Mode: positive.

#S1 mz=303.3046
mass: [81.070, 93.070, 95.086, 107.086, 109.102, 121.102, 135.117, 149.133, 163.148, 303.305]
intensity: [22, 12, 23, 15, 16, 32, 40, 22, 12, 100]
Composition C22H39+; not identified further. Confidence 1.00. RT 7.5 min.
Assigned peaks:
m/z 81.070 C6H9+
m/z 93.070 C7H9+
m/z 95.086 C7H11+
m/z 107.086 C8H11+
m/z 109.102 C8H13+
m/z 121.102 C9H13+
m/z 135.117 C10H15+
m/z 149.133 C11H17+
m/z 163.148 C12H19+
m/z 303.305 C22H39+ (precursor)

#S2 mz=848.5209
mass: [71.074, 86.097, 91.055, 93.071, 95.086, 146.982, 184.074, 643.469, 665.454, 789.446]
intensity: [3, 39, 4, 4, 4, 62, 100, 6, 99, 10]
Composition C48H76NNaO8P+; not identified further. Class: Glycerophospholipids. Confidence 0.96. RT 7.6 min.
Assigned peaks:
m/z 86.097 C5H12N+
m/z 91.055 C7H7+
m/z 95.086 C7H11+
m/z 146.982 C2H5NaO4P+

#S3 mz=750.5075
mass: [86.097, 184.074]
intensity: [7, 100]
Lipid: PC 34:6 (C42H72NO8P, [M+H]+). Sum composition; the individual chains are not resolved. RT 7.6 min.
Assigned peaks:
m/z 86.097 C5H12N+
m/z 184.074 C5H15NO4P+

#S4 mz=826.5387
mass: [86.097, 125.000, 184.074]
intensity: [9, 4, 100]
Lipid PC 40:10 (C48H76NO8P, [M+H]+); chains and positions are not fixed. Confidence 0.99. RT 7.7 min.
Assigned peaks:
m/z 86.097 C5H12N+
m/z 184.074 C5H15NO4P+

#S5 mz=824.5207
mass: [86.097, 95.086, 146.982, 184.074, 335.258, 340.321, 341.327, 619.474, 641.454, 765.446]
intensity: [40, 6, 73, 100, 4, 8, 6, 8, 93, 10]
Composition C46H76NNaO8P+; not identified further. Class: Glycerophospholipids. Confidence 0.97. RT 7.7 min.
Assigned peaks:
m/z 86.097 C5H12N+
m/z 95.086 C7H11+
m/z 146.982 C2H5NaO4P+
m/z 335.258 C19H36NaO3+
m/z 340.321 C21H42NO2+
m/z 765.446 C43H67NaO8P+ loss of C3H9N

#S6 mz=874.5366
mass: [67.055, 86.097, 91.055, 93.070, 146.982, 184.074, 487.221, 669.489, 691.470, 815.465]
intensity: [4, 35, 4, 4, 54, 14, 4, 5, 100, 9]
Lipid PC 42:11 (C50H78NO8P, [M+Na]+); chains and positions are not fixed. Confidence 0.92. RT 7.9 min.
Assigned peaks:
m/z 86.097 C5H12N+
m/z 146.982 C2H5NaO4P+
m/z 815.465 C47H69NaO8P+ loss of C3H9N

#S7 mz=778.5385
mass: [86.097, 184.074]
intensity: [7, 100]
Likely formula C44H76NO8P ([M+H]+, ion C44H77NO8P+). Class: Glycerophospholipids. Confidence 0.97. RT 8.0 min.
Assigned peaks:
m/z 86.097 C5H12N+
m/z 184.074 C5H15NO4P+

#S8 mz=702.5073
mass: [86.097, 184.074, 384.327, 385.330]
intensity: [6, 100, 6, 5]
phosphatidylcholine; PC 30:2; C38H72NO8P; [M+H]+. RT 8.0 min.
Assigned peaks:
m/z 86.097 C5H12N+
m/z 184.074 C5H15NO4P+
m/z 384.327 C26H42NO+

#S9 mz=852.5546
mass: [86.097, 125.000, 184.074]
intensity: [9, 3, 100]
PC 42:11, C50H78NO8P, [M+H]+; phosphatidylcholine by its class-specific fragments. RT 8.1 min.
Assigned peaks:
m/z 86.097 C5H12N+
m/z 184.074 C5H15NO4P+

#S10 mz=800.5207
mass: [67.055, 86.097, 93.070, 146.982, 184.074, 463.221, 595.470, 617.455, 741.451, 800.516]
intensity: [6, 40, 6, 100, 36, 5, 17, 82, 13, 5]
Likely formula C44H76NO8P ([M+Na]+, ion C44H76NNaO8P+). Class: Glycerophospholipids. Confidence 0.94. RT 8.1 min.
Assigned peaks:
m/z 67.055 C5H7+
m/z 86.097 C5H12N+
m/z 93.070 C7H9+
m/z 146.982 C2H5NaO4P+
m/z 741.451 C41H67NaO8P+ loss of C3H9N
m/z 800.516 C44H76NNaO8P+ (precursor)

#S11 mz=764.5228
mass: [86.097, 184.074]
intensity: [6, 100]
Composition C43H75NO8P+; not identified further. Class: Glycerophospholipids. Confidence 0.99. RT 8.1 min.
Assigned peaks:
m/z 86.097 C5H12N+
m/z 184.074 C5H15NO4P+

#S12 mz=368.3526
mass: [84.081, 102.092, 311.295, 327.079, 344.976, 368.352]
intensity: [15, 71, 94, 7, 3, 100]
Best ion formula, uncertain: C23H46NO2+. Confidence 0.80. RT 8.1 min.
Assigned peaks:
m/z 84.081 C5H10N+
m/z 102.092 C5H12NO+
m/z 311.295 C20H39O2+ loss of C3H7N
m/z 368.352 C23H46NO2+ (precursor)

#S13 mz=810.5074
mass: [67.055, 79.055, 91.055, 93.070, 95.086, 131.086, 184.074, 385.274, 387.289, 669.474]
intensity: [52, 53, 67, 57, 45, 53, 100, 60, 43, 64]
Composition C47H73NO8P+; not identified further. Class: Glycerophospholipids. Confidence 0.97. RT 8.1 min.
Assigned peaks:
m/z 67.055 C5H7+
m/z 79.055 C6H7+
m/z 91.055 C7H7+
m/z 93.070 C7H9+
m/z 95.086 C7H11+
m/z 131.086 C10H11+
m/z 184.074 C5H15NO4P+

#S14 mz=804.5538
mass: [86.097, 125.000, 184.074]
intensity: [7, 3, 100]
Likely formula C46H78NO8P ([M+H]+, ion C46H79NO8P+). Class: Glycerophospholipids. Confidence 0.99. RT 8.2 min.
Assigned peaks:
m/z 86.097 C5H12N+
m/z 184.074 C5H15NO4P+

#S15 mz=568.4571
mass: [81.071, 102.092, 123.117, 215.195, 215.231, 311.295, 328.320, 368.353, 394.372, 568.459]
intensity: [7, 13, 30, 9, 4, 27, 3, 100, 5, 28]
Likely formula C33H61NO6 ([M+H]+, ion C33H62NO6+). Class: Fatty Acyls. Confidence 0.96. RT 8.2 min.
Assigned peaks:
m/z 81.071 C6H9+
m/z 102.092 C5H12NO+
m/z 123.117 C9H15+
m/z 311.295 C20H39O2+
m/z 368.353 C23H46NO2+
m/z 568.459 C33H62NO6+ (precursor)
Candidates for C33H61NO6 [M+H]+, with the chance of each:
0.22 CCCCCCCCCCCCCCCCCC(=O)OCCN1C(C)(C)CC(OC(=O)CCC(=O)O)CC1(C)C (in silico)
0.78 other

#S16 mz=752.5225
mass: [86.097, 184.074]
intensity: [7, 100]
Lipid: PC 34:5 (C42H74NO8P, [M+H]+). RT 8.2 min.
Assigned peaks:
m/z 86.097 C5H12N+
m/z 184.074 C5H15NO4P+

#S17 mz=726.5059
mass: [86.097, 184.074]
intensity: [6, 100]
Likely formula C40H72NO8P ([M+H]+, ion C40H73NO8P+). Class: Glycerophospholipids. Confidence 0.97. RT 8.2 min.
Assigned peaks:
m/z 86.097 C5H12N+
m/z 184.074 C5H15NO4P+

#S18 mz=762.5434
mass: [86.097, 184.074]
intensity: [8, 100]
Lipid: PC O-36:7 (C44H76NO7P, [M+H]+). RT 8.2 min.
Assigned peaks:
m/z 86.097 C5H12N+
m/z 184.074 C5H15NO4P+

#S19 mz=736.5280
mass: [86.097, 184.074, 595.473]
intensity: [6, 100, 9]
Level 3: PC O-34:6 | C42H74NO7P | [M+H]+. RT 8.3 min.
Assigned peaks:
m/z 86.097 C5H12N+
m/z 184.074 C5H15NO4P+

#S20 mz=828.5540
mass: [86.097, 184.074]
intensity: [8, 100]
PC 40:9, C48H78NO8P, [M+H]+; phosphatidylcholine by its class-specific fragments. Only the total of carbons and double bonds is known. RT 8.3 min.
Assigned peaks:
m/z 86.097 C5H12N+
m/z 184.074 C5H15NO4P+

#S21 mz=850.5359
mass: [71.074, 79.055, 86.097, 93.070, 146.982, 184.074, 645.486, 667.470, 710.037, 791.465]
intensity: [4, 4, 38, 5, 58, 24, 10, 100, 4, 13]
Likely formula C48H78NO8P ([M+Na]+, ion C48H78NNaO8P+). Class: Glycerophospholipids. Confidence 0.90. RT 8.3 min.
Assigned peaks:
m/z 79.055 C6H7+
m/z 86.097 C5H12N+
m/z 93.070 C7H9+
m/z 146.982 C2H5NaO4P+
m/z 791.465 C45H69NaO8P+ loss of C3H9N

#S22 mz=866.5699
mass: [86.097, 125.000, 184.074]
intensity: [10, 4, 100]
Level 4: C51H81NO8P+. RT 8.3 min.
Assigned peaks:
m/z 86.097 C5H12N+
m/z 184.074 C5H15NO4P+

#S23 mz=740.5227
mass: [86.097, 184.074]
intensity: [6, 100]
Composition C41H75NO8P+; not identified further. Class: Glycerophospholipids. Confidence 1.00. RT 8.4 min.
Assigned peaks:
m/z 86.097 C5H12N+
m/z 184.074 C5H15NO4P+

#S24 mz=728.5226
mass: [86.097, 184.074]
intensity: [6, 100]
Lipid PC 32:3 (C40H74NO8P, [M+H]+); chains and positions are not fixed. Confidence 0.97. RT 8.4 min.
Assigned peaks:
m/z 86.097 C5H12N+
m/z 184.074 C5H15NO4P+

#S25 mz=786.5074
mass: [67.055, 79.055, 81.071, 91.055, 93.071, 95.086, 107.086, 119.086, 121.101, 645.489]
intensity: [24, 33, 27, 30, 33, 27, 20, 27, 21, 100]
Composition C45H73NO8P+; not identified further. Class: Glycerophospholipids. Confidence 1.00. RT 8.5 min.
Assigned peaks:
m/z 67.055 C5H7+
m/z 79.055 C6H7+
m/z 81.071 C6H9+
m/z 91.055 C7H7+
m/z 93.071 C7H9+
m/z 95.086 C7H11+
m/z 107.086 C8H11+
m/z 119.086 C9H11+
m/z 121.101 C9H13+
m/z 645.489 C43H65O4+

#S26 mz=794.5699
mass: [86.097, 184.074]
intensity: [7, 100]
Composition C45H81NO8P+; not identified further. Class: Glycerophospholipids. Confidence 1.00. RT 8.5 min.
Assigned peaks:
m/z 86.097 C5H12N+
m/z 184.074 C5H15NO4P+

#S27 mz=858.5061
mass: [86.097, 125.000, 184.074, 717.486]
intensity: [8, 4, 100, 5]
Composition C49H74NNaO8P+; not identified further. Class: Glycerophospholipids. Another ion of the same compound would help confirm this. Confidence 0.98. RT 8.5 min.
Assigned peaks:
m/z 86.097 C5H12N+

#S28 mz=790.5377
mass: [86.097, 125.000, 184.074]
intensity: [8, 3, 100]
Composition C45H77NO8P+; not identified further. Class: Glycerophospholipids. Confidence 1.00. RT 8.6 min.
Assigned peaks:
m/z 86.097 C5H12N+
m/z 184.074 C5H15NO4P+

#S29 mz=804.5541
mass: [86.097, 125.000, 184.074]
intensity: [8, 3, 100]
[M+H]+ of PC 38:7, C46H78NO8P (rule-based lipid annotation). RT 8.6 min.
Assigned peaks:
m/z 86.097 C5H12N+
m/z 184.074 C5H15NO4P+

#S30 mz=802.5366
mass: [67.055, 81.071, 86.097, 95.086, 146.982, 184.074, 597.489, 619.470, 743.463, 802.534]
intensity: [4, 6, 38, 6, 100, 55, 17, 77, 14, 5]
Lipid PC 36:5 (C44H78NO8P, [M+Na]+); chains and positions are not fixed. Confidence 0.92. RT 8.6 min.
Assigned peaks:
m/z 67.055 C5H7+
m/z 81.071 C6H9+
m/z 86.097 C5H12N+
m/z 95.086 C7H11+
m/z 146.982 C2H5NaO4P+
m/z 743.463 C41H69NaO8P+ loss of C3H9N
m/z 802.534 C44H78NNaO8P+ (precursor)

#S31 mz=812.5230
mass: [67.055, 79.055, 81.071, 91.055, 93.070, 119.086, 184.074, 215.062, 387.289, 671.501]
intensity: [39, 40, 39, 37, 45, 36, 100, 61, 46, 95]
Composition C47H75NO8P+; not identified further. Class: Glycerophospholipids. Confidence 0.99. RT 8.6 min.
Assigned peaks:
m/z 67.055 C5H7+
m/z 79.055 C6H7+
m/z 81.071 C6H9+
m/z 91.055 C7H7+
m/z 93.070 C7H9+
m/z 119.086 C9H11+
m/z 184.074 C5H15NO4P+
m/z 387.289 C25H39O3+

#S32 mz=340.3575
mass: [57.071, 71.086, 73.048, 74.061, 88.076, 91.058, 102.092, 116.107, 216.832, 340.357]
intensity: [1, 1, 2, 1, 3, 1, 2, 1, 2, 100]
Likely formula C22H45NO ([M+H]+, ion C22H46NO+). Class: Fatty Acyls. Confidence 0.95. RT 8.6 min.
Assigned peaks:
m/z 57.071 C4H9+
m/z 71.086 C5H11+
m/z 74.061 C3H8NO+
m/z 88.076 C4H10NO+
m/z 102.092 C5H12NO+
m/z 116.107 C6H14NO+
m/z 340.357 C22H46NO+ (precursor)
Candidates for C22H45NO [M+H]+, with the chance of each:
0.41 Docosanamide, CCCCCCCCCCCCCCCCCCCCCC(N)=O
0.59 other

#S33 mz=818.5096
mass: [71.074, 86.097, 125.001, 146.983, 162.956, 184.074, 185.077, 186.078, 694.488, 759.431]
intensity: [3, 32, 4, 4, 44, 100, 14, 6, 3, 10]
Lipid PC 36:5 (C44H78NO8P, [M+K]+); chains and positions are not fixed. Another ion of the same compound would help confirm this. Confidence 0.91. RT 8.6 min.
Assigned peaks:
m/z 86.097 C5H12N+
m/z 162.956 C2H5KO4P+

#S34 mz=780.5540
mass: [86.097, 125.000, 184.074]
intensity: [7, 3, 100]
Fragments are those of a phosphatidylcholine. Mass fits PC 36:5, C44H78NO8P, as [M+H]+. RT 8.6 min.
Assigned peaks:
m/z 86.097 C5H12N+
m/z 184.074 C5H15NO4P+

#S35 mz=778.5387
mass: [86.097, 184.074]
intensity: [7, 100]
[M+H]+ of PC 36:6, C44H76NO8P (rule-based lipid annotation). RT 8.6 min.
Assigned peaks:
m/z 86.097 C5H12N+
m/z 184.074 C5H15NO4P+

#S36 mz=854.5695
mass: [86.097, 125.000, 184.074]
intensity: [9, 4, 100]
Level 3: PC 42:10 | C50H80NO8P | [M+H]+. RT 8.7 min.
Assigned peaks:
m/z 86.097 C5H12N+
m/z 184.074 C5H15NO4P+

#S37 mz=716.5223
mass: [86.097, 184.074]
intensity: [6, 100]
Composition C39H75NO8P+; not identified further. Class: Glycerophospholipids. Confidence 0.96. RT 8.8 min.
Assigned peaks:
m/z 86.097 C5H12N+
m/z 184.074 C5H15NO4P+

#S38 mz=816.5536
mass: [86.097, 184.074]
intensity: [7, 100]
Best ion formula, uncertain: C47H79NO8P+. RT 8.8 min.
Assigned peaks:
m/z 86.097 C5H12N+
m/z 184.074 C5H15NO4P+

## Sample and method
Source: Danio rerio
Acquired on: Thermo Q Exactive HF-X Orbitrap
Preparation in this study: Whole zebrafish (4 weeks) homogenized in MTBE/methanol/water; upper phase dried, reconstituted in IPA. Reversed-phase C18 UPLC, Q Exactive, positive/negative switching, data-dependent MS/MS; LipidSearch.
Material: muscle
Method: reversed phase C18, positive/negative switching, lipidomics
Time: 4 weeks
Genotype: wild type
Sample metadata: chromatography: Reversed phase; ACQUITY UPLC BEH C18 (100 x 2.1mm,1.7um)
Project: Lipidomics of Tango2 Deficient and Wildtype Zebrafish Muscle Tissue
